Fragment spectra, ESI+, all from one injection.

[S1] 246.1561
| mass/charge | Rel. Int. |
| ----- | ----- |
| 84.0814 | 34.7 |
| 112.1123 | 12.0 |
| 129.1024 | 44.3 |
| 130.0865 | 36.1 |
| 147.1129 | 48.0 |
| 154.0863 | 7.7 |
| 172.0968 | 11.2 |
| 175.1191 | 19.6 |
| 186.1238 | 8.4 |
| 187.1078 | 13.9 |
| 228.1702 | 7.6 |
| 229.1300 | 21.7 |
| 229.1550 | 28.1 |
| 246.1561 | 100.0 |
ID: C9H20N5O3+; most likely C9H19N5O3 as [M+H]+. No structure assigned. Likely class: Carboxylic acids and derivatives. Confidence 0.95. RT = 34 s.
Peaks: 84.0814 = C5H10N+ (C4H10N4O3 lost); 112.1123 = C7H14N+ (C2H6N4O3 lost); 129.1024 = C6H13N2O+ (C3H7N3O2 lost); 130.0865 = C6H12NO2+ (C3H8N4O lost); 147.1129 = C6H15N2O2+ (C3H5N3O lost); 175.1191 = C6H15N4O2+ (C3H5NO lost); 186.1238 = C8H16N3O2+ (CH4N2O lost); 187.1078 = C8H15N2O3+ (CH5N3 lost); 229.1300 = C9H17N4O3+ (NH3 lost); 246.1561 = C9H20N5O3+ (precursor)
Possible structures for C9H19N5O3 [M+H]+ (probability): alanylarginine, CC(N)C(=O)NC(CCCN=C(N)N)C(=O)O (0.08); Arginylalanine, CC(NC(=O)C(N)CCCNC(=N)N)C(=O)O (0.08); not listed (0.84)

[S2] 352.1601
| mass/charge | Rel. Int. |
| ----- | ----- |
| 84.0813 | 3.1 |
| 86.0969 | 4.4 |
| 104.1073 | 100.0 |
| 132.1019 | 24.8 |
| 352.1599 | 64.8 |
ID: Precursor ion composition C14H26NO9+; no structure assigned. RT = 47 s

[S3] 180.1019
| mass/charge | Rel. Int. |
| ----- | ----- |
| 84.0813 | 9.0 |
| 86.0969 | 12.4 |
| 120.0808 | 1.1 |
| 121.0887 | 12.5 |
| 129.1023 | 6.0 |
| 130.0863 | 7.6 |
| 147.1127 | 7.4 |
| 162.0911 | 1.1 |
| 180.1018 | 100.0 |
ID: The ion is C10H14NO2+. Confidence 0.99. RT = 47 s.
Peaks: 84.0813 = C5H10N+ (C5H4O2 lost); 120.0808 = C8H10N+ (C2H4O2 lost); 130.0863 = C6H12NO2+ (C4H2 lost); 162.0911 = C10H12NO+ (H2O lost); 180.1018 = C10H14NO2+ (precursor)

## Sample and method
Source given for the study: environmental samples
Instrument: Q Exactive
Material: seawater dissolved organic matter
Method: positive mode
Extract: PPL solid-phase extraction
Setting: sea foam
Title: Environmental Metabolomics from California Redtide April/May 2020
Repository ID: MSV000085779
